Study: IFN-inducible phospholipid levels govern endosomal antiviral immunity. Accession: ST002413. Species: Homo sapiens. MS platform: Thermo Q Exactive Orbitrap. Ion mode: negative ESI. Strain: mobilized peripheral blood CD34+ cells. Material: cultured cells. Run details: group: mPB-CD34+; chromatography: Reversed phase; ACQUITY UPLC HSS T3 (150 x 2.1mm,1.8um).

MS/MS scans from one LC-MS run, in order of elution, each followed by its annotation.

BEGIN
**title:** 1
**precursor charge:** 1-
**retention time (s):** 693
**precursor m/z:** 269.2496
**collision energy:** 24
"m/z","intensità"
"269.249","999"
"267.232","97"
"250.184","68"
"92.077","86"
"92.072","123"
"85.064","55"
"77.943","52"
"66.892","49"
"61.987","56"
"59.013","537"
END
The ion is C17H33O2-. Estimated probability 0.99.
Annotated peaks: 59.013 = C2H3O2- | 269.249 = C17H33O2- (precursor)

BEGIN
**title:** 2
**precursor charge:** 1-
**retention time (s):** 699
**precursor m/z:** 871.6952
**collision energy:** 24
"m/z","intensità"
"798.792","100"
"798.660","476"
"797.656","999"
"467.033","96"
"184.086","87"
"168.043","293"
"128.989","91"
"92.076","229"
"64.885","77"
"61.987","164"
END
The ion is C49H96N2O8P-. Likely class: Sphingolipids. Estimated probability 1.00.
Annotated peaks: 168.043 = C4H11NO4P- | 797.656 = C46H90N2O6P-

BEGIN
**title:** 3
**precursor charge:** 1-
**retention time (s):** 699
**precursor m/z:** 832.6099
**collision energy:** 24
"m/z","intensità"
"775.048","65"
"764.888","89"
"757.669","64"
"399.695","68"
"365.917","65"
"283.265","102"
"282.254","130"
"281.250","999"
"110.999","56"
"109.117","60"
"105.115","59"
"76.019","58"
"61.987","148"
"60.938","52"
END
The ion is C45H87NO10P-. Likely class: Glycerophospholipids. Estimated probability 0.98.
Annotated peaks: 281.250 = C18H33O2- | 283.265 = C18H35O2-

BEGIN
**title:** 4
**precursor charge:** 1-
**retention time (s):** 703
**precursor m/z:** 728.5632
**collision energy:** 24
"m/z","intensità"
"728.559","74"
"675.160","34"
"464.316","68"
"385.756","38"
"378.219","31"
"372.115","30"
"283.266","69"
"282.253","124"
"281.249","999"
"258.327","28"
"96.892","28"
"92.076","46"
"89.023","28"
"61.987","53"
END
Ion C41H79NO7P-, likely [M-H]- of C41H80NO7P; structure open. Likely class: Glycerophospholipids. Estimated probability 0.95.
Annotated peaks: 281.249 = C18H33O2- | 283.266 = C18H35O2- | 464.316 = C23H47NO6P- | 728.559 = C41H79NO7P- (precursor)

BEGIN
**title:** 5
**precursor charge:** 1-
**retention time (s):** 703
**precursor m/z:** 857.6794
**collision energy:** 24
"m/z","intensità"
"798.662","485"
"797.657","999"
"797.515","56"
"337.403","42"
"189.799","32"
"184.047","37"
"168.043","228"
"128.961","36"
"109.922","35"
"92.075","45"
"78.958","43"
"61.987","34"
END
sphingomyelin; SM 42:2;O2; C47H93N2O6P; [M+HCOO]-. Sum composition; the individual chains are not resolved.
Annotated peaks: 168.043 = C4H11NO4P- | 797.657 = C46H90N2O6P-

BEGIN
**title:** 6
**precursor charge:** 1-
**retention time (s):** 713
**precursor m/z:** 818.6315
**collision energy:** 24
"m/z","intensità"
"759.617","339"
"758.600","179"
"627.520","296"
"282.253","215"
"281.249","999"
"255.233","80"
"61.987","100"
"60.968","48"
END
The ion is C45H89NO9P-. Likely class: Glycerophospholipids. Estimated probability 0.97.
Annotated peaks: 255.233 = C16H31O2- | 281.249 = C18H33O2-

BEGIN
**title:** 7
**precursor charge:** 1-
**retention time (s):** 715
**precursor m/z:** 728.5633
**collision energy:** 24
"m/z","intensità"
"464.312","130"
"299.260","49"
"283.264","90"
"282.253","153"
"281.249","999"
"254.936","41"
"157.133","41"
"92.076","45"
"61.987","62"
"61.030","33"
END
Ion C41H79NO7P-, likely [M-H]- of C41H80NO7P; structure open. Likely class: Glycerophospholipids. Estimated probability 0.97.
Annotated peaks: 281.249 = C18H33O2- | 283.264 = C18H35O2- | 299.260 = C18H35O3- | 464.312 = C23H47NO6P-

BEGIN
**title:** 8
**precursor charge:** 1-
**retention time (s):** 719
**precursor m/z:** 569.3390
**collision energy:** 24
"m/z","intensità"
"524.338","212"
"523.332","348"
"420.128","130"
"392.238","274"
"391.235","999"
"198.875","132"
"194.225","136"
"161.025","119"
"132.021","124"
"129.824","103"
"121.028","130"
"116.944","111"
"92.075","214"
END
Unknown.

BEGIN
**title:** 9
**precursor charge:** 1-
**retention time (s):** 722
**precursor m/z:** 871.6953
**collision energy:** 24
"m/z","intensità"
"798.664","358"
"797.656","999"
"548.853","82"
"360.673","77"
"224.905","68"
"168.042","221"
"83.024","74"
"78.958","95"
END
Lipid SM 42:2;O2 (C47H93N2O6P, [M+CH3COO]-); chains and positions are not fixed. Estimated probability 0.96.
Annotated peaks: 168.042 = C4H11NO4P- | 797.656 = C46H90N2O6P-

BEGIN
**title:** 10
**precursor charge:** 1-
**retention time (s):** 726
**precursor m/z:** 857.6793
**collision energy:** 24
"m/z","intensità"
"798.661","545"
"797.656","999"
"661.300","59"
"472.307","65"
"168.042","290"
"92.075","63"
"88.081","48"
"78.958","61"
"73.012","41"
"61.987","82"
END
sphingomyelin; SM 42:2;O2; C47H93N2O6P; [M+HCOO]-.
Annotated peaks: 78.958 = O3P- | 168.042 = C4H11NO4P- | 472.307 = C21H47NO8P- | 797.656 = C46H90N2O6P-

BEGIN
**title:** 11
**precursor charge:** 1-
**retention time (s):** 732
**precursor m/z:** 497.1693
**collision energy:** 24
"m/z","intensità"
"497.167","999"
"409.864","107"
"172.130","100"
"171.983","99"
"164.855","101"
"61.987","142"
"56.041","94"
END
Not annotated.

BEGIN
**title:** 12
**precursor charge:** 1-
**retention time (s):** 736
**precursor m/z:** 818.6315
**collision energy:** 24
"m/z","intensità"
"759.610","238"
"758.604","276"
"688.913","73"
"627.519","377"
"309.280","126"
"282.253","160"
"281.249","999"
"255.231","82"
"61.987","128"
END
The ion is C45H89NO9P-. Likely class: Glycerophospholipids. Estimated probability 0.97.
Annotated peaks: 255.231 = C16H31O2- | 281.249 = C18H33O2- | 309.280 = C20H37O2- | 758.604 = C43H85NO7P-

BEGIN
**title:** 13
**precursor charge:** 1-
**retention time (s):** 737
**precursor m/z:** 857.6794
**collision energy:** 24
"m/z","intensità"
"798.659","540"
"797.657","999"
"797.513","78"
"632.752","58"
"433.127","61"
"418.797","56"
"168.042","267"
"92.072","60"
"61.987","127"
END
[M+HCOO]- of SM 42:2;O2, C47H93N2O6P (rule-based lipid annotation). Only the total of carbons and double bonds is known.
Annotated peaks: 92.072 = C3H10NO2- | 168.042 = C4H11NO4P- | 797.657 = C46H90N2O6P-

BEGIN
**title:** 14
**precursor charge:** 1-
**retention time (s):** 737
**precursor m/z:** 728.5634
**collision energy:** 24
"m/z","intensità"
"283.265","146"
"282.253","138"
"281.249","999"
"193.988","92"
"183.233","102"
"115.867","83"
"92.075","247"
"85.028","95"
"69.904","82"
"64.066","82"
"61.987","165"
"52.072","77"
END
The ion is C41H79NO7P-. Likely class: Glycerophospholipids. Estimated probability 0.98.
Annotated peaks: 281.249 = C18H33O2- | 283.265 = C18H35O2-

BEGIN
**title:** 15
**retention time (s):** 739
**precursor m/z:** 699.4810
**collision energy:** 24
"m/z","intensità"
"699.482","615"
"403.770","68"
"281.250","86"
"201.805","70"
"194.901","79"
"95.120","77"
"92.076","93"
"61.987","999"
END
No annotation.

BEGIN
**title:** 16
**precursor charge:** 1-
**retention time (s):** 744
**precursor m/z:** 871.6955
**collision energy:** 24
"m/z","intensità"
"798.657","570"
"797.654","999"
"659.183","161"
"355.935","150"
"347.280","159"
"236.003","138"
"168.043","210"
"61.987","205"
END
The ion is C49H96N2O8P-. Likely class: Sphingolipids. Estimated probability 1.00.
Annotated peaks: 168.043 = C4H11NO4P- | 347.280 = C19H39O5- | 797.654 = C46H90N2O6P-

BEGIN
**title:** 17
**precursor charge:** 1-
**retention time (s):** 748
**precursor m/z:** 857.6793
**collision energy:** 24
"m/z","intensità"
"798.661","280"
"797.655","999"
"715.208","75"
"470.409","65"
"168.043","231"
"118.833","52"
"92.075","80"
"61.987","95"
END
Fragments are those of a sphingomyelin. Mass fits SM 42:2;O2, C47H93N2O6P, as [M+HCOO]-. Sum composition; the individual chains are not resolved.
Annotated peaks: 168.043 = C4H11NO4P- | 797.655 = C46H90N2O6P-

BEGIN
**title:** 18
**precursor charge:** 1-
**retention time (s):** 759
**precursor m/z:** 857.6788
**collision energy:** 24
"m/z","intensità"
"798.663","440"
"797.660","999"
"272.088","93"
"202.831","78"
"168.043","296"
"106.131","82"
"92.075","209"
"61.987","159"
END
SM 42:2;O2, C47H93N2O6P, [M+HCOO]-; sphingomyelin by its class-specific fragments.
Annotated peaks: 168.043 = C4H11NO4P- | 797.660 = C46H90N2O6P-

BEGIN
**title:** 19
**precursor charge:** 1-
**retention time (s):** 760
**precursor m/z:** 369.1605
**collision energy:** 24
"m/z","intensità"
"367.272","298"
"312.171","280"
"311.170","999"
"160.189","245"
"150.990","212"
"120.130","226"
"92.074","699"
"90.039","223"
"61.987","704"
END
Not annotated.

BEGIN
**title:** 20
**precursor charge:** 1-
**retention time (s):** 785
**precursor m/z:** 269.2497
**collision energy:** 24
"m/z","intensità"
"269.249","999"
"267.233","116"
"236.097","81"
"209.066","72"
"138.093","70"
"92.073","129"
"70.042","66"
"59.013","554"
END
Ion C17H33O2-, likely [M-H]- of C17H34O2; structure open. Estimated probability 0.95.
Annotated peaks: 59.013 = C2H3O2- | 269.249 = C17H33O2- (precursor)

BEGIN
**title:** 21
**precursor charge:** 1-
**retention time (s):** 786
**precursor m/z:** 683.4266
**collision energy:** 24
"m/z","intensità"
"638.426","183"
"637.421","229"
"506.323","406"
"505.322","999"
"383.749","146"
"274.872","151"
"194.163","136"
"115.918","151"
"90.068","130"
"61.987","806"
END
No annotation.

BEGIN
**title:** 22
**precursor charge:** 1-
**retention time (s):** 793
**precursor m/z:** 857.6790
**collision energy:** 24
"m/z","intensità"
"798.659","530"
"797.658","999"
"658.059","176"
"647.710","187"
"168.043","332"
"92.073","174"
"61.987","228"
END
SM 42:2;O2, C47H93N2O6P, [M+HCOO]-; sphingomyelin by its class-specific fragments. Only the total of carbons and double bonds is known.
Annotated peaks: 92.073 = C3H10NO2- | 168.043 = C4H11NO4P- | 647.710 = C45H91O- | 797.658 = C46H90N2O6P-

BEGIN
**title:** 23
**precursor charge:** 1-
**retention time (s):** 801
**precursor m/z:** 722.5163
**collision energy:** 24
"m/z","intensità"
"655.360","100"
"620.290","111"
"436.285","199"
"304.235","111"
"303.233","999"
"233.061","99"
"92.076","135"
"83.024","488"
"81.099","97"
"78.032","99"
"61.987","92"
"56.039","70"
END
Ion C41H73NO7P-, likely [M-H]- of C41H74NO7P; structure open. Likely class: Glycerophospholipids. Estimated probability 0.93.
Annotated peaks: 303.233 = C20H31O2- | 436.285 = C21H43NO6P-

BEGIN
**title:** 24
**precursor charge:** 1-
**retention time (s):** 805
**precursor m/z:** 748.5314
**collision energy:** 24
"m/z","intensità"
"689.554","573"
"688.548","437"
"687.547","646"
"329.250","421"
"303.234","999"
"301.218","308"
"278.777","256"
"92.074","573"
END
Ion C43H75NO7P-, likely [M-H]- of C43H76NO7P; structure open. Likely class: Glycerophospholipids. Estimated probability 0.94.
Annotated peaks: 301.218 = C20H29O2- | 303.234 = C20H31O2- | 329.250 = C22H33O2-

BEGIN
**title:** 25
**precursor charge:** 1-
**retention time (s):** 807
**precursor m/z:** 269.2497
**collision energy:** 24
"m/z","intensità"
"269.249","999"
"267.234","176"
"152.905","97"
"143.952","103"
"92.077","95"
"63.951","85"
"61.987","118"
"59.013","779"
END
The ion is C17H33O2-. Estimated probability 0.99.
Annotated peaks: 59.013 = C2H3O2- | 269.249 = C17H33O2- (precursor)

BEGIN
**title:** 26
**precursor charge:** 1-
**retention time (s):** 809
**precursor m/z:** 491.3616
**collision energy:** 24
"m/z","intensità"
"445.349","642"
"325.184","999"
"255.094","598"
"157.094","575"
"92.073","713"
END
Unknown.

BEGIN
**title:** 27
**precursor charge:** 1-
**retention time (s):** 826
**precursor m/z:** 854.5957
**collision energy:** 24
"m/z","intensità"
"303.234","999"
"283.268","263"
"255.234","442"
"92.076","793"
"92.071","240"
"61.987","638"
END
The ion is C47H85NO10P-. Likely class: Glycerophospholipids. Estimated probability 0.96.
Annotated peaks: 92.071 = C3H10NO2- | 255.234 = C16H31O2- | 303.234 = C20H31O2-

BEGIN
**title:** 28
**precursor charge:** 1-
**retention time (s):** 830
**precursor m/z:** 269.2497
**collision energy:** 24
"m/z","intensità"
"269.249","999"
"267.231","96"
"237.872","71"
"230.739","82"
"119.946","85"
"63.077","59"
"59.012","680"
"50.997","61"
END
Ion C17H33O2-, likely [M-H]- of C17H34O2; structure open. Estimated probability 0.96.
Annotated peaks: 59.012 = C2H3O2- | 269.249 = C17H33O2- (precursor)

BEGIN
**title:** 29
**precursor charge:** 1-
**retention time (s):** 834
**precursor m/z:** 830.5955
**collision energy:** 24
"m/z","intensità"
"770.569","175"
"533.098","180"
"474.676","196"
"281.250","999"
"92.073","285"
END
phosphatidylcholine; PC 18:1_18:1; C44H84NO8P; [M+HCOO]-. Double-bond positions are not determined.
Annotated peaks: 92.073 = C3H10NO2- | 281.250 = C18H33O2- | 770.569 = C43H81NO8P-

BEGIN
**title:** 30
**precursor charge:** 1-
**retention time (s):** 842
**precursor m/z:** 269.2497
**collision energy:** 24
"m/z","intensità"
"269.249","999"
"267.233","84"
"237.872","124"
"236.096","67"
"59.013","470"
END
Ion C17H33O2-, likely [M-H]- of C17H34O2; structure open. Estimated probability 0.97.
Annotated peaks: 59.013 = C2H3O2- | 269.249 = C17H33O2- (precursor)
Structure candidates for C17H34O2 [M-H]-, most likely first: 17-hydroxyheptadecanal, O=CCCCCCCCCCCCCCCCCO: 0.09 | heptadec-8-ene-1,2-diol, CCCCCCCCC=CCCCCCC(O)CO: 0.05 | not listed: 0.86
